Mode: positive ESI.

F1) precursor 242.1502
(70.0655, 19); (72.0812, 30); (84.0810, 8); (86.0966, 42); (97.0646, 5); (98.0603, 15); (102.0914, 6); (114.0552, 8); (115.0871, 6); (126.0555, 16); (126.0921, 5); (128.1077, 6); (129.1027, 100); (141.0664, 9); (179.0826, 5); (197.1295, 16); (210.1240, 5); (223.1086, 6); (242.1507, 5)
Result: Ion C11H20N3O3+, likely [M+H]+ of C11H19N3O3; structure open. Confidence 0.81. Observed at 100 s.
Fragment ions: 70.0655: C4H8N+ loss of C7H12N2O3; 72.0812: C4H10N+ loss of C7H10N2O3; 84.0810: C5H10N+ loss of C6H10N2O3; 86.0966: C5H12N+ loss of C6H8N2O3; 97.0646: C6H9O+ loss of C5H11N3O2; 98.0603: C5H8NO+ loss of C6H12N2O2; 102.0914: C5H12NO+ loss of C6H8N2O2; 114.0552: C5H8NO2+ loss of C6H12N2O; 115.0871: C5H11N2O+ loss of C6H9NO2; 126.0555: C6H8NO2+ loss of C5H12N2O; 126.0921: C7H12NO+ loss of C4H8N2O2; 128.1077: C7H14NO+ loss of C4H6N2O2; 129.1027: C6H13N2O+ loss of C5H7NO2; 141.0664: C6H9N2O2+ loss of C5H11NO; 179.0826: C9H11N2O2+ loss of C2H9NO; 197.1295: C10H17N2O2+ loss of CH3NO; 210.1240: C10H16N3O2+ loss of CH4O; 242.1507: C11H20N3O3+ precursor

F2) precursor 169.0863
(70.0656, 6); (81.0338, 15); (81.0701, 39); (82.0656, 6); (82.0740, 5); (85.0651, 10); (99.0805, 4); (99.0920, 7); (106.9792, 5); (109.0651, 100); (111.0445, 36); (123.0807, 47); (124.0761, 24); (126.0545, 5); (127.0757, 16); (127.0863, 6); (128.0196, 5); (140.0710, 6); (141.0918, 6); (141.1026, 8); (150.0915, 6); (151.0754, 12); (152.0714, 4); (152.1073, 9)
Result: The ion is C9H13O3+. Confidence 1.00. Observed at 101 s.
Fragment ions: 81.0338: C5H5O+ loss of C4H8O2; 81.0701: C6H9+ loss of C3H4O3; 85.0651: C5H9O+ loss of C4H4O2; 99.0805: C6H11O+ loss of C3H2O2; 109.0651: C7H9O+ loss of C2H4O2; 111.0445: C6H7O2+ loss of C3H6O; 123.0807: C8H11O+ loss of CH2O2; 127.0757: C7H11O2+ loss of C2H2O; 141.0918: C8H13O2+ loss of CO; 151.0754: C9H11O2+ loss of H2O

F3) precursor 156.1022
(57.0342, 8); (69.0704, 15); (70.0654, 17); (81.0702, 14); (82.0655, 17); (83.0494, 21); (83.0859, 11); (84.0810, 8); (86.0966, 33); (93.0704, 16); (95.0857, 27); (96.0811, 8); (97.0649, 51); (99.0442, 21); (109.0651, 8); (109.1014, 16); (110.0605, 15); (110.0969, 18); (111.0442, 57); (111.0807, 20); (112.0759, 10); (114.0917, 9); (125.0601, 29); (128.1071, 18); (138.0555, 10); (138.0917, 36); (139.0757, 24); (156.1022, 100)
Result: The ion is C8H14NO2+. Confidence 1.00. Observed at 101 s.
Fragment ions: 57.0342: C3H5O+ loss of C5H9NO; 69.0704: C5H9+ loss of C3H5NO2; 70.0654: C4H8N+ loss of C4H6O2; 81.0702: C6H9+ loss of C2H5NO2; 82.0655: C5H8N+ loss of C3H6O2; 83.0494: C5H7O+ loss of C3H7NO; 83.0859: C6H11+ loss of C2H3NO2; 84.0810: C5H10N+ loss of C3H4O2; 86.0966: C5H12N+ loss of C3H2O2; 93.0704: C7H9+ loss of CH5NO2; 95.0857: C7H11+ loss of CH3NO2; 96.0811: C6H10N+ loss of C2H4O2; 97.0649: C6H9O+ loss of C2H5NO; 99.0442: C5H7O2+ loss of C3H7N; 109.0651: C7H9O+ loss of CH5NO; 110.0605: C6H8NO+ loss of C2H6O; 110.0969: C7H12N+ loss of CH2O2; 111.0442: C6H7O2+ loss of C2H7N; 111.0807: C7H11O+ loss of CH3NO; 112.0759: C6H10NO+ loss of C2H4O; 114.0917: C6H12NO+ loss of C2H2O; 125.0601: C7H9O2+ loss of CH5N; 128.1071: C7H14NO+ loss of CO; 138.0917: C8H12NO+ loss of H2O; 139.0757: C8H11O2+ loss of NH3; 156.1022: C8H14NO2+ precursor

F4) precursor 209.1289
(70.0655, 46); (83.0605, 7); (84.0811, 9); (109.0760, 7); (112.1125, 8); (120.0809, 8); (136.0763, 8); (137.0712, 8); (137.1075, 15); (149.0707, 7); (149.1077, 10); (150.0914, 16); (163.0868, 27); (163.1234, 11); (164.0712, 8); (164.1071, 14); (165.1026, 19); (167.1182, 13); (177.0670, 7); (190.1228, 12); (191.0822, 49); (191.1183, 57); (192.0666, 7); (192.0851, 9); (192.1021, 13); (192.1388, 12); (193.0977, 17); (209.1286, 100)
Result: The ion is C11H17N2O2+. Confidence 0.91. Observed at 103 s.
Fragment ions: 70.0655: C4H8N+ loss of C7H9NO2; 83.0605: C4H7N2+ loss of C7H10O2; 84.0811: C5H10N+ loss of C6H7NO2; 109.0760: C6H9N2+ loss of C5H8O2; 112.1125: C7H14N+ loss of C4H3NO2; 120.0809: C8H10N+ loss of C3H7NO2; 136.0763: C8H10NO+ loss of C3H7NO; 137.0712: C7H9N2O+ loss of C4H8O; 137.1075: C8H13N2+ loss of C3H4O2; 149.0707: C8H9N2O+ loss of C3H8O; 149.1077: C9H13N2+ loss of C2H4O2; 150.0914: C9H12NO+ loss of C2H5NO; 163.0868: C9H11N2O+ loss of C2H6O; 163.1234: C10H15N2+ loss of CH2O2; 164.0712: C9H10NO2+ loss of C2H7N; 164.1071: C10H14NO+ loss of CH3NO; 165.1026: C9H13N2O+ loss of C2H4O; 167.1182: C9H15N2O+ loss of C2H2O; 191.1183: C11H15N2O+ loss of H2O; 192.1021: C11H14NO2+ loss of NH3; 193.0977: C10H13N2O2+ loss of CH4; 209.1286: C11H17N2O2+ precursor

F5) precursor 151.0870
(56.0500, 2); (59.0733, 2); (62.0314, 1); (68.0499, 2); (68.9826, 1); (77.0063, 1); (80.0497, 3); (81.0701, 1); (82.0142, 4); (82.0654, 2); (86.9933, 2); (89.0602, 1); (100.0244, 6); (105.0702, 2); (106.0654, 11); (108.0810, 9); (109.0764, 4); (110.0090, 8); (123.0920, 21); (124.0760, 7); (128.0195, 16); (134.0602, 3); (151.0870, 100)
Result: The ion is C8H11N2O+. Confidence 0.97. Observed at 104 s.
Fragment ions: 56.0500: C3H6N+ loss of C5H5NO; 68.0499: C4H6N+ loss of C4H5NO; 80.0497: C5H6N+ loss of C3H5NO; 81.0701: C6H9+ loss of C2H2N2O; 82.0654: C5H8N+ loss of C3H3NO; 106.0654: C7H8N+ loss of CH3NO; 108.0810: C7H10N+ loss of HNCO; 109.0764: C6H9N2+ loss of C2H2O; 123.0920: C7H11N2+ loss of CO; 124.0760: C7H10NO+ loss of HCN; 134.0602: C8H8NO+ loss of NH3; 151.0870: C8H11N2O+ precursor

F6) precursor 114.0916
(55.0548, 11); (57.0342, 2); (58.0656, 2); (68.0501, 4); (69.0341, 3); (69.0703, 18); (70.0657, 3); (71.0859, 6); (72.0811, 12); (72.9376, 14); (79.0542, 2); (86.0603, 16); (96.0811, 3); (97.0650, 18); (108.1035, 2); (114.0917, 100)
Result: The ion is C6H12NO+. Confidence 1.00. Observed at 104 s.
Fragment ions: 55.0548: C4H7+ loss of C2H5NO; 57.0342: C3H5O+ loss of C3H7N; 58.0656: C3H8N+ loss of C3H4O; 68.0501: C4H6N+ loss of C2H6O; 69.0341: C4H5O+ loss of C2H7N; 69.0703: C5H9+ loss of CH3NO; 70.0657: C4H8N+ loss of C2H4O; 71.0859: C5H11+ loss of HNCO; 72.0811: C4H10N+ loss of C2H2O; 79.0542: C6H7+ loss of H2O + NH3; 86.0603: C4H8NO+ loss of C2H4; 96.0811: C6H10N+ loss of H2O; 97.0650: C6H9O+ loss of NH3; 114.0917: C6H12NO+ precursor

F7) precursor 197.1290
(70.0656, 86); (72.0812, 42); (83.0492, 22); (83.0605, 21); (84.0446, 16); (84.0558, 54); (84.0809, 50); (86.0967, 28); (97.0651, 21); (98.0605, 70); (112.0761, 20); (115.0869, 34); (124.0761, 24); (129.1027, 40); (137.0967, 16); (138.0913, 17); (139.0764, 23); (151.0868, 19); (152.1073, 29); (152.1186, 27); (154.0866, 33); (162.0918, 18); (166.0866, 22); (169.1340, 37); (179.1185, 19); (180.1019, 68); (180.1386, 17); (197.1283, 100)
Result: Best ion formula, uncertain: C10H17N2O2+. Confidence 0.84. Observed at 105 s.
Fragment ions: 70.0656: C4H8N+ loss of C6H9NO2; 72.0812: C4H10N+ loss of C6H7NO2; 83.0492: C5H7O+ loss of C5H10N2O; 83.0605: C4H7N2+ loss of C6H10O2; 84.0446: C4H6NO+ loss of C6H11NO; 84.0809: C5H10N+ loss of C5H7NO2; 86.0967: C5H12N+ loss of C5H5NO2; 97.0651: C6H9O+ loss of C4H8N2O; 98.0605: C5H8NO+ loss of C5H9NO; 112.0761: C6H10NO+ loss of C4H7NO; 115.0869: C5H11N2O+ loss of C5H6O; 124.0761: C7H10NO+ loss of C3H7NO; 129.1027: C6H13N2O+ loss of C4H4O; 137.0967: C9H13O+ loss of CH4N2O; 138.0913: C8H12NO+ loss of C2H5NO; 139.0764: C8H11O2+ loss of C2H6N2; 151.0868: C8H11N2O+ loss of C2H6O; 152.1073: C9H14NO+ loss of CH3NO; 154.0866: C8H12NO2+ loss of C2H5N; 162.0918: C10H12NO+ loss of H2O + NH3; 166.0866: C9H12NO2+ loss of CH5N; 169.1340: C9H17N2O+ loss of CO; 179.1185: C10H15N2O+ loss of H2O; 180.1019: C10H14NO2+ loss of NH3; 197.1283: C10H17N2O2+ precursor

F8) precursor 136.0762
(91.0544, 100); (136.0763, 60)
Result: The ion is C8H10NO+. Class: Benzene and substituted derivatives. Confidence 1.00. Observed at 106 s.
Fragment ions: 91.0544: C7H7+ loss of CH3NO; 136.0763: C8H10NO+ precursor

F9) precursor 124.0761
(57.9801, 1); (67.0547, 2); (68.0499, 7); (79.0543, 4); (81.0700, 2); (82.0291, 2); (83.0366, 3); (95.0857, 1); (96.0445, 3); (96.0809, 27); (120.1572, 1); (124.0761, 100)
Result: The ion is C7H10NO+. Confidence 1.00. Observed at 106 s.
Fragment ions: 67.0547: C5H7+ loss of C2H3NO; 68.0499: C4H6N+ loss of C3H4O; 79.0543: C6H7+ loss of CH3NO; 81.0700: C6H9+ loss of HNCO; 82.0291: C4H4NO+ loss of C3H6; 96.0445: C5H6NO+ loss of C2H4; 96.0809: C6H10N+ loss of CO; 124.0761: C7H10NO+ precursor

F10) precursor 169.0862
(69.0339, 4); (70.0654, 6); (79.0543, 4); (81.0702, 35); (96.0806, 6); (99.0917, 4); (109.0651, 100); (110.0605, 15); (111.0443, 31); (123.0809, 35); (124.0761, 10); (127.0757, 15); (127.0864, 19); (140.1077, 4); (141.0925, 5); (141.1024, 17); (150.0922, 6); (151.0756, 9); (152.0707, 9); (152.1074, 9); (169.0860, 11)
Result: Ion C9H13O3+, likely [M+H]+ of C9H12O3; structure open. Confidence 0.92. Observed at 107 s.
Fragment ions: 69.0339: C4H5O+ loss of C5H8O2; 79.0543: C6H7+ loss of C3H6O3; 81.0702: C6H9+ loss of C3H4O3; 109.0651: C7H9O+ loss of C2H4O2; 111.0443: C6H7O2+ loss of C3H6O; 123.0809: C8H11O+ loss of CH2O2; 127.0757: C7H11O2+ loss of C2H2O; 151.0756: C9H11O2+ loss of H2O; 169.0860: C9H13O3+ precursor
Chance of each structure for C9H12O3 [M+H]+: 0.22 3-methyl-2-(3-oxobutyl)-2H-furan-5-one, CC(=O)CCC1OC(=O)C=C1C; 0.10 3,5-dimethyl-5-(2-oxopropyl)furan-2-one, CC(=O)CC1(C)C=C(C)C(=O)O1; 0.05 CC(=O)CCC1=C(C)COC1=O (in silico); 0.63 none of these

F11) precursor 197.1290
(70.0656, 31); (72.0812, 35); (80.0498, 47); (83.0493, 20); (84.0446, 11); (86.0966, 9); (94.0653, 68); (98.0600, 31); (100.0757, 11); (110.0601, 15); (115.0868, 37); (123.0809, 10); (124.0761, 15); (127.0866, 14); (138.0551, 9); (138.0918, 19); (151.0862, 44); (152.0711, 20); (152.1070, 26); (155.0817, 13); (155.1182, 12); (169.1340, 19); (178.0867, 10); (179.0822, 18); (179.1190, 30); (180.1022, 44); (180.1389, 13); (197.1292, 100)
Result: The ion is C10H17N2O2+. Confidence 0.97. Observed at 107 s.
Fragment ions: 70.0656: C4H8N+ loss of C6H9NO2; 72.0812: C4H10N+ loss of C6H7NO2; 80.0498: C5H6N+ loss of C5H11NO2; 83.0493: C5H7O+ loss of C5H10N2O; 84.0446: C4H6NO+ loss of C6H11NO; 86.0966: C5H12N+ loss of C5H5NO2; 94.0653: C6H8N+ loss of C4H9NO2; 98.0600: C5H8NO+ loss of C5H9NO; 100.0757: C5H10NO+ loss of C5H7NO; 110.0601: C6H8NO+ loss of C4H9NO; 115.0868: C5H11N2O+ loss of C5H6O; 123.0809: C8H11O+ loss of C2H6N2O; 124.0761: C7H10NO+ loss of C3H7NO; 127.0866: C6H11N2O+ loss of C4H6O; 138.0551: C7H8NO2+ loss of C3H9N; 138.0918: C8H12NO+ loss of C2H5NO; 151.0862: C8H11N2O+ loss of C2H6O; 152.0711: C8H10NO2+ loss of C2H7N; 152.1070: C9H14NO+ loss of CH3NO; 155.0817: C7H11N2O2+ loss of C3H6; 155.1182: C8H15N2O+ loss of C2H2O; 169.1340: C9H17N2O+ loss of CO; 179.1190: C10H15N2O+ loss of H2O; 180.1022: C10H14NO2+ loss of NH3; 197.1292: C10H17N2O2+ precursor

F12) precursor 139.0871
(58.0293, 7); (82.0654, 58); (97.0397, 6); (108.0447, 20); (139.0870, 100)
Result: Ion C7H11N2O+, likely [M+H]+ of C7H10N2O; structure open. Confidence 0.97. Observed at 107 s.
Fragment ions: 58.0293: C2H4NO+ loss of C5H7N; 82.0654: C5H8N+ loss of C2H3NO; 97.0397: C4H5N2O+ loss of C3H6; 108.0447: C6H6NO+ loss of CH5N; 139.0870: C7H11N2O+ precursor

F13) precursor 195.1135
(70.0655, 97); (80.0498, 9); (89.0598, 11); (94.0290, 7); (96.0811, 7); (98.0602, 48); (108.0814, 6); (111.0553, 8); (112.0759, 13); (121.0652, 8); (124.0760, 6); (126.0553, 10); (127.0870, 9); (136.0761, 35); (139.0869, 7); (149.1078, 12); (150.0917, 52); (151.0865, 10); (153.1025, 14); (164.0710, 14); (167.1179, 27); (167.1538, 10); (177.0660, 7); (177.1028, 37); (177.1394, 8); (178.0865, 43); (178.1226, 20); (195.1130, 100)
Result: Ion C10H15N2O2+, likely [M+H]+ of C10H14N2O2; structure open. Confidence 0.71. Observed at 110 s.
Fragment ions: 70.0655: C4H8N+ loss of C6H7NO2; 80.0498: C5H6N+ loss of C5H9NO2; 94.0290: C5H4NO+ loss of C5H11NO; 96.0811: C6H10N+ loss of C4H5NO2; 98.0602: C5H8NO+ loss of C5H7NO; 108.0814: C7H10N+ loss of C3H5NO2; 111.0553: C5H7N2O+ loss of C5H8O; 112.0759: C6H10NO+ loss of C4H5NO; 121.0652: C8H9O+ loss of C2H6N2O; 124.0760: C7H10NO+ loss of C3H5NO; 126.0553: C6H8NO2+ loss of C4H7N; 127.0870: C6H11N2O+ loss of C4H4O; 136.0761: C8H10NO+ loss of C2H5NO; 139.0869: C7H11N2O+ loss of C3H4O; 149.1078: C9H13N2+ loss of CH2O2; 150.0917: C9H12NO+ loss of CH3NO; 151.0865: C8H11N2O+ loss of C2H4O; 153.1025: C8H13N2O+ loss of C2H2O; 164.0710: C9H10NO2+ loss of CH5N; 167.1179: C9H15N2O+ loss of CO; 177.1028: C10H13N2O+ loss of H2O; 178.0865: C10H12NO2+ loss of NH3; 195.1130: C10H15N2O2+ precursor
Chance of each structure for C10H14N2O2 [M+H]+: 0.12 O=C1C2CCCN2C(=O)C2CCCN12; 0.88 none of these

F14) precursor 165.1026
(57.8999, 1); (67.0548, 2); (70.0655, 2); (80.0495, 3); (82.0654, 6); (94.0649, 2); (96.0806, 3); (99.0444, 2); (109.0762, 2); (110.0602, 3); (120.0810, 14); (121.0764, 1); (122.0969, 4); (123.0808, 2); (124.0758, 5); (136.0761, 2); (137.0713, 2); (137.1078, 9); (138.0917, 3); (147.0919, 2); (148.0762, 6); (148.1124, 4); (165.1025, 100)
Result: The ion is C9H13N2O+. Confidence 0.93. Observed at 110 s.
Fragment ions: 67.0548: C5H7+ loss of C4H6N2O; 70.0655: C4H8N+ loss of C5H5NO; 80.0495: C5H6N+ loss of C4H7NO; 82.0654: C5H8N+ loss of C4H5NO; 94.0649: C6H8N+ loss of C3H5NO; 96.0806: C6H10N+ loss of C3H3NO; 109.0762: C6H9N2+ loss of C3H4O; 110.0602: C6H8NO+ loss of C3H5N; 120.0810: C8H10N+ loss of CH3NO; 121.0764: C7H9N2+ loss of C2H4O; 122.0969: C8H12N+ loss of HNCO; 123.0808: C8H11O+ loss of CH2N2; 124.0758: C7H10NO+ loss of C2H3N; 136.0761: C8H10NO+ loss of CH3N; 137.0713: C7H9N2O+ loss of C2H4; 137.1078: C8H13N2+ loss of CO; 138.0917: C8H12NO+ loss of HCN; 147.0919: C9H11N2+ loss of H2O; 148.0762: C9H10NO+ loss of NH3; 165.1025: C9H13N2O+ precursor

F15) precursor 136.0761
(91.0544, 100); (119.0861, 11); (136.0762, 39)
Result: The ion is C8H10NO+. Confidence 0.93. Observed at 111 s.
Fragment ions: 91.0544: C7H7+ loss of CH3NO; 136.0762: C8H10NO+ precursor

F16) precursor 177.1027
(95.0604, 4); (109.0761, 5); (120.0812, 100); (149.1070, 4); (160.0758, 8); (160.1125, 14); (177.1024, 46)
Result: The ion is C10H13N2O+. Confidence 0.99. Observed at 112 s.
Fragment ions: 95.0604: C5H7N2+ loss of C5H6O; 109.0761: C6H9N2+ loss of C4H4O; 120.0812: C8H10N+ loss of C2H3NO; 149.1070: C9H13N2+ loss of CO; 160.0758: C10H10NO+ loss of NH3; 177.1024: C10H13N2O+ precursor

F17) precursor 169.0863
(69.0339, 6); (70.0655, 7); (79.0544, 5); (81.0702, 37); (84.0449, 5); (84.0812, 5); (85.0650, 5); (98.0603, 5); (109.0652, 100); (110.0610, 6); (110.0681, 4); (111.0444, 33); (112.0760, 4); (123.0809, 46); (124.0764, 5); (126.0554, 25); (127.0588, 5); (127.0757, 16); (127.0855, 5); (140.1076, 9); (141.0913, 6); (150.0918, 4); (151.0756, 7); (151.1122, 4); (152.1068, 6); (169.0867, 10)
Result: The ion is C9H13O3+. Confidence 1.00. Observed at 112 s.
Fragment ions: 69.0339: C4H5O+ loss of C5H8O2; 79.0544: C6H7+ loss of C3H6O3; 81.0702: C6H9+ loss of C3H4O3; 85.0650: C5H9O+ loss of C4H4O2; 109.0652: C7H9O+ loss of C2H4O2; 111.0444: C6H7O2+ loss of C3H6O; 123.0809: C8H11O+ loss of CH2O2; 127.0757: C7H11O2+ loss of C2H2O; 141.0913: C8H13O2+ loss of CO; 151.0756: C9H11O2+ loss of H2O; 169.0867: C9H13O3+ precursor

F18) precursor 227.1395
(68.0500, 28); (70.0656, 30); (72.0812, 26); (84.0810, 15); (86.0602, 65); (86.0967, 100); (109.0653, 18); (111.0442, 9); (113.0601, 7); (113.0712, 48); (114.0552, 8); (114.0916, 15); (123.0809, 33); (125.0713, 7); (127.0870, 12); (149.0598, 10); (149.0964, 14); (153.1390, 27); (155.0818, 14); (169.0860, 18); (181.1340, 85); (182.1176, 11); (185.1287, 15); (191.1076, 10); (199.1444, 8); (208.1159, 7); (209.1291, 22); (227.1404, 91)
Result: Ion C11H19N2O3+, likely [M+H]+ of C11H18N2O3; structure open. Class: Carboxylic acids and derivatives. Confidence 0.98. Observed at 112 s.
Fragment ions: 68.0500: C4H6N+ loss of C7H13NO3; 70.0656: C4H8N+ loss of C7H11NO3; 72.0812: C4H10N+ loss of C7H9NO3; 84.0810: C5H10N+ loss of C6H9NO3; 86.0602: C4H8NO+ loss of C7H11NO2; 86.0967: C5H12N+ loss of C6H7NO3; 109.0653: C7H9O+ loss of C4H10N2O2; 111.0442: C6H7O2+ loss of C5H12N2O; 113.0601: C6H9O2+ loss of C5H10N2O; 113.0712: C5H9N2O+ loss of C6H10O2; 114.0552: C5H8NO2+ loss of C6H11NO; 114.0916: C6H12NO+ loss of C5H7NO2; 123.0809: C8H11O+ loss of C3H8N2O2; 125.0713: C6H9N2O+ loss of C5H10O2; 127.0870: C6H11N2O+ loss of C5H8O2; 149.0598: C9H9O2+ loss of C2H10N2O; 149.0964: C10H13O+ loss of CH6N2O2; 153.1390: C9H17N2+ loss of C2H2O3; 155.0818: C7H11N2O2+ loss of C4H8O; 169.0860: C9H13O3+ loss of C2H6N2; 181.1340: C10H17N2O+ loss of CH2O2; 182.1176: C10H16NO2+ loss of CH3NO; 185.1287: C9H17N2O2+ loss of C2H2O; 199.1444: C10H19N2O2+ loss of CO; 209.1291: C11H17N2O2+ loss of H2O; 227.1404: C11H19N2O3+ precursor

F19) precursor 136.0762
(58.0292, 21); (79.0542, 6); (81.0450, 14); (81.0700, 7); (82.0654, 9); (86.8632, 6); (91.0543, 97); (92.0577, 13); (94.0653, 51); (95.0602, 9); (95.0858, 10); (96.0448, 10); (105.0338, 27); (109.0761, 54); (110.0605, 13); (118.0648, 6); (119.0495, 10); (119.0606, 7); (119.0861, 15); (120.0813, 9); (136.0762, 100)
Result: The ion is C8H10NO+. Confidence 1.00. Observed at 113 s.
Fragment ions: 58.0292: C2H4NO+ loss of C6H6; 79.0542: C6H7+ loss of C2H3NO; 81.0700: C6H9+ loss of C2HNO; 82.0654: C5H8N+ loss of C3H2O; 91.0543: C7H7+ loss of CH3NO; 94.0653: C6H8N+ loss of C2H2O; 96.0448: C5H6NO+ loss of C3H4; 105.0338: C7H5O+ loss of CH5N; 110.0605: C6H8NO+ loss of C2H2; 118.0648: C8H8N+ loss of H2O; 119.0495: C8H7O+ loss of NH3; 136.0762: C8H10NO+ precursor

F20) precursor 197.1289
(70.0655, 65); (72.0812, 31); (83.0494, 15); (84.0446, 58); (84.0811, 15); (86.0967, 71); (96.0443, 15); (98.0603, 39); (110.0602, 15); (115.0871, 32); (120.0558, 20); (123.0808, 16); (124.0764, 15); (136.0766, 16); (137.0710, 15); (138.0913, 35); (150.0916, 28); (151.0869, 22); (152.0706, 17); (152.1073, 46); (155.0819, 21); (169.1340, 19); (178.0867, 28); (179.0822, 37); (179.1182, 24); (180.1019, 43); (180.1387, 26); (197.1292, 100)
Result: The ion is C10H17N2O2+. Confidence 0.98. Observed at 113 s.
Fragment ions: 70.0655: C4H8N+ loss of C6H9NO2; 72.0812: C4H10N+ loss of C6H7NO2; 83.0494: C5H7O+ loss of C5H10N2O; 84.0446: C4H6NO+ loss of C6H11NO; 84.0811: C5H10N+ loss of C5H7NO2; 86.0967: C5H12N+ loss of C5H5NO2; 96.0443: C5H6NO+ loss of C5H11NO; 98.0603: C5H8NO+ loss of C5H9NO; 110.0602: C6H8NO+ loss of C4H9NO; 115.0871: C5H11N2O+ loss of C5H6O; 123.0808: C8H11O+ loss of C2H6N2O; 124.0764: C7H10NO+ loss of C3H7NO; 136.0766: C8H10NO+ loss of C2H7NO; 137.0710: C7H9N2O+ loss of C3H8O; 138.0913: C8H12NO+ loss of C2H5NO; 150.0916: C9H12NO+ loss of CH5NO; 151.0869: C8H11N2O+ loss of C2H6O; 152.0706: C8H10NO2+ loss of C2H7N; 152.1073: C9H14NO+ loss of CH3NO; 155.0819: C7H11N2O2+ loss of C3H6; 169.1340: C9H17N2O+ loss of CO; 179.1182: C10H15N2O+ loss of H2O; 180.1019: C10H14NO2+ loss of NH3; 197.1292: C10H17N2O2+ precursor

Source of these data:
Sample origin: Homo sapiens
Mass spectrometer: Q Exactive
Study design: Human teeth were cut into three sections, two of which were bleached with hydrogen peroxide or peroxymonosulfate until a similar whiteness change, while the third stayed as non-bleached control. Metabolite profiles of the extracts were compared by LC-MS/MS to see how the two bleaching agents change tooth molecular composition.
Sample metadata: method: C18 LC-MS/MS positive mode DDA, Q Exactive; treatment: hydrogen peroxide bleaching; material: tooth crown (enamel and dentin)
Title: phase 3 300 human teeth samples
